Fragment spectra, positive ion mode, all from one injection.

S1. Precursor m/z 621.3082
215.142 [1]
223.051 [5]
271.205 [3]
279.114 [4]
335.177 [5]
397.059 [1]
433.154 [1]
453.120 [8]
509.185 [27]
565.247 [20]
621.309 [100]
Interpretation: C33H51O7P2+; most likely C33H50O7P2 as [M+H]+. No structure assigned. Confidence 0.93. Retention time: 289 s.
Candidates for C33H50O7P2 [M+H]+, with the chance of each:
CC(C)(C)c1ccc(OP2OCC3(CO2)COP(=O)(Oc2ccc(C(C)(C)C)cc2C(C)(C)C)OC3)c(C(C)(C)C)c1, p=0.30
CC(C)(C)c1ccc(OP2(=O)OCC3(CO2)COP(=O)(c2ccc(C(C)(C)C)cc2C(C)(C)C)OC3)c(C(C)(C)C)c1 (in silico), p=0.04
something else, p=0.66
Assigned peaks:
m/z 215.142 C15H19O+
m/z 223.051 C11H12O3P+
m/z 271.205 C19H27O+
m/z 279.114 C15H20O3P+
m/z 397.059 C17H19O7P2+
m/z 433.154 C19H31O7P2+
m/z 509.185 C25H35O7P2+
m/z 565.247 C29H43O7P2+
m/z 621.309 precursor

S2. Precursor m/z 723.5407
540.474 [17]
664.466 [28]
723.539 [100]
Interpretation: C39H77N2NaO6P+; most likely C39H77N2O6P as [M+Na]+. No structure assigned. Confidence 0.97. Retention time: 315 s.
Assigned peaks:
m/z 540.474 C34H63NNaO2+
m/z 664.466 C36H68NNaO6P+
m/z 723.539 precursor

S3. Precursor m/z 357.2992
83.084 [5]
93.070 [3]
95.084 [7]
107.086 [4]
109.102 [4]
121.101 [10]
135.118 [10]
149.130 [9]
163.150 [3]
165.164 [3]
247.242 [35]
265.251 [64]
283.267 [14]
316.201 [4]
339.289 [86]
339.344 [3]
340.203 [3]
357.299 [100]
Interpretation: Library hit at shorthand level: MG 18:1 | C21H40O4 | [M+H]+. The chain is known only by its carbons and double bonds. Retention time: 171 s.
Assigned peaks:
m/z 93.070 C7H9+
m/z 107.086 C8H11+
m/z 109.102 C8H13+
m/z 121.101 C9H13+
m/z 135.118 C10H15+
m/z 165.164 C12H21+
m/z 247.242 C18H31+
m/z 265.251 C18H33O+
m/z 339.289 C21H39O3+
m/z 357.299 precursor

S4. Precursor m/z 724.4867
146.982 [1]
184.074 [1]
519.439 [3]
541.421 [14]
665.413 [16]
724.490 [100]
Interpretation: C38H72NNaO8P+; most likely C38H72NO8P as [M+Na]+. No structure assigned. Confidence 0.99. Retention time: 308 s.
Assigned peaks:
m/z 146.982 C2H5NaO4P+
m/z 665.413 C35H63NaO8P+
m/z 724.490 precursor

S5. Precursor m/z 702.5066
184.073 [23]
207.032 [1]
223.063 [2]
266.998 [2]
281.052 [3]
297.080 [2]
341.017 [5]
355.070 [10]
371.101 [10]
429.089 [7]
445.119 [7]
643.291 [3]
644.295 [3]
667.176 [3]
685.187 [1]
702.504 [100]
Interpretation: PC 30:2, C38H72NO8P, [M+H]+; phosphatidylcholine by its class-specific fragments. Only the total of carbons and double bonds is known. Retention time: 287 s.
Assigned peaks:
m/z 184.073 C5H15NO4P+
m/z 702.504 precursor

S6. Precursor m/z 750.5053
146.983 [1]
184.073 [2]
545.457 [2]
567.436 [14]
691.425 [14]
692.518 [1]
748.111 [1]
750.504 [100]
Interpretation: C40H74NNaO8P+; most likely C40H74NO8P as [M+Na]+. No structure assigned. Confidence 0.98. Retention time: 318 s.

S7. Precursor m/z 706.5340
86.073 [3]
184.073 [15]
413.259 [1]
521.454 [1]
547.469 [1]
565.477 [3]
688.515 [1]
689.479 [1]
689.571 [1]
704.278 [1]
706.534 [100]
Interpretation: [M+H]+ of PC 30:0, C38H76NO8P (rule-based lipid annotation). Retention time: 295 s.
Assigned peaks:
m/z 184.073 C5H15NO4P+
m/z 521.454 C33H61O4+
m/z 547.469 C35H63O4+
m/z 565.477 C35H66O3P+
m/z 706.534 precursor

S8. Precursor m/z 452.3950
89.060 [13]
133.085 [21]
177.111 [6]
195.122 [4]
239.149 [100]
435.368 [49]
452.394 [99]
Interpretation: C24H54NO6+; most likely C24H50O6 as [M+NH4]+. No structure assigned. Class: Organooxygen compounds. Confidence 0.98. Retention time: 153 s.
Candidates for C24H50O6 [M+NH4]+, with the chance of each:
CCCCCCCCCCCCCCOCCOCCOCCOCCOCCO, p=0.43
CCCCCCCCCCCCC(C)OCCOCCOCCOCCOCCO (in silico), p=0.05
something else, p=0.52
Assigned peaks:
m/z 239.149 C10H23O6+
m/z 435.368 C24H51O6+
m/z 452.394 precursor

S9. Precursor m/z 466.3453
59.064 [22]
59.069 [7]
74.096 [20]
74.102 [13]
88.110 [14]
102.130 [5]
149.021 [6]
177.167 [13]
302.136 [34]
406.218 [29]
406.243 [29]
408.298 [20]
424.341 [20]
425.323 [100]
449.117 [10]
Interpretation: No annotation. Retention time: 206 s.

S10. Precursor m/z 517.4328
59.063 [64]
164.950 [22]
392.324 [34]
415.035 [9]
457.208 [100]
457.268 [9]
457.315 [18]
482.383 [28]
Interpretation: Unassigned. Retention time: 141 s.

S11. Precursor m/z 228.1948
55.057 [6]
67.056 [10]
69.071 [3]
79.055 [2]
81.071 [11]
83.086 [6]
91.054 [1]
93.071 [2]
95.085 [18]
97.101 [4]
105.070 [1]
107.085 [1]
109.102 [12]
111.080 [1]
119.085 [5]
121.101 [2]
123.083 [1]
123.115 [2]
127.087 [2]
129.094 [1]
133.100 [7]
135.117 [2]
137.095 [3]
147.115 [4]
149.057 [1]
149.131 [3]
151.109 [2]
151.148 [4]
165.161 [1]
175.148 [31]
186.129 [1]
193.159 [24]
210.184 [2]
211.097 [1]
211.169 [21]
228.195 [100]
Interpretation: Ion formula C13H26NO2+; adduct and structure open. Confidence 1.00. Retention time: 200 s.
Assigned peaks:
m/z 81.071 C6H9+
m/z 83.086 C6H11+
m/z 91.054 C7H7+
m/z 95.085 C7H11+
m/z 97.101 C7H13+
m/z 107.085 C8H11+
m/z 109.102 C8H13+
m/z 119.085 C9H11+
m/z 121.101 C9H13+
m/z 135.117 C10H15+
m/z 151.148 C11H19+
m/z 175.148 C13H19+
m/z 193.159 C13H21O+
m/z 210.184 C13H24NO+
m/z 211.169 C13H23O2+
m/z 228.195 precursor

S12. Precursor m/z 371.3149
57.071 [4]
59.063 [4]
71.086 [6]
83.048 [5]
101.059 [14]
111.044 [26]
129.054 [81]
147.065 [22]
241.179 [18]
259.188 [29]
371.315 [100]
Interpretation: Ion formula C22H43O4+; adduct and structure open. Confidence 1.00. Retention time: 205 s.
Assigned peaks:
m/z 71.086 C5H11+
m/z 101.059 C5H9O2+
m/z 111.044 C6H7O2+
m/z 129.054 C6H9O3+
m/z 147.065 C6H11O4+
m/z 241.179 C14H25O3+
m/z 371.315 precursor

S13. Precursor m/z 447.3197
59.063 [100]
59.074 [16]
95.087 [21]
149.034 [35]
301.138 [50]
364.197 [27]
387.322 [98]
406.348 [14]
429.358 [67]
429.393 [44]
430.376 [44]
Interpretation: Not annotated. Retention time: 223 s.

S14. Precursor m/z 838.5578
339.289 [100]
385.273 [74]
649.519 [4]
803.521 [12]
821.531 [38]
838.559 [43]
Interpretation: Ion formula probably C46H81NO10P+. Retention time: 314 s.
Assigned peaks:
m/z 339.289 C21H39O3+
m/z 803.521 C46H76O9P+
m/z 821.531 C46H78O10P+
m/z 838.559 precursor

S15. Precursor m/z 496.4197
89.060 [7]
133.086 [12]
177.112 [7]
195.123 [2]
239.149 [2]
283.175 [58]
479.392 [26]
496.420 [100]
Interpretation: C26H58NO7+; most likely C26H54O7 as [M+NH4]+. No structure assigned. Confidence 0.99. Retention time: 151 s.
Candidates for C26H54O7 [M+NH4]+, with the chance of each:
3,6,9,12,15,18-Hexaoxadotriacontan-1-ol, CCCCCCCCCCCCCCOCCOCCOCCOCCOCCOCCO, p=0.30
CCCCCCCCCCCCC(C)OCCOCCOCCOCCOCCOCCO (in silico), p=0.07
something else, p=0.63
Assigned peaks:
m/z 283.175 C12H27O7+
m/z 479.392 C26H55O7+
m/z 496.420 precursor

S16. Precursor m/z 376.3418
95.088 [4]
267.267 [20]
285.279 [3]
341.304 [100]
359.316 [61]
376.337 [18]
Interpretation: C21H46NO4+; most likely C21H42O4 as [M+NH4]+. No structure assigned. Class: Glycerolipids. Confidence 1.00. Retention time: 223 s.
Assigned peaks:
m/z 267.267 C18H35O+
m/z 341.304 C21H41O3+
m/z 359.316 C21H43O4+

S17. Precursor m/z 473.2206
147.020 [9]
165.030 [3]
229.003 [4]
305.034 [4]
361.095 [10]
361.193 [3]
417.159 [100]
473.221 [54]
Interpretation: No annotation. Retention time: 277 s.

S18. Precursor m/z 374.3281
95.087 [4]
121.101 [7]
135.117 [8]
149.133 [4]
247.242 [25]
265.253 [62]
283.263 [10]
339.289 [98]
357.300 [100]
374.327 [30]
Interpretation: [M+NH4]+ of MG 18:1, C21H40O4. Confidence 0.91. Retention time: 168 s.
Assigned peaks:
m/z 121.101 C9H13+
m/z 135.117 C10H15+
m/z 149.133 C11H17+
m/z 247.242 C18H31+
m/z 265.253 C18H33O+
m/z 283.263 C18H35O2+
m/z 339.289 C21H39O3+
m/z 357.300 C21H41O4+
m/z 374.327 precursor

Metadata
Sample origin: Homo sapiens
Genotype: GCKR P446L overexpression
Medium: delipidated serum DMEM
Material: cultured hepatoma cells
Strain: HuH-7 Lok
Time: 24 h
Method: positive mode QTOF lipidomics
Treatment: oleic acid 200 uM
Study: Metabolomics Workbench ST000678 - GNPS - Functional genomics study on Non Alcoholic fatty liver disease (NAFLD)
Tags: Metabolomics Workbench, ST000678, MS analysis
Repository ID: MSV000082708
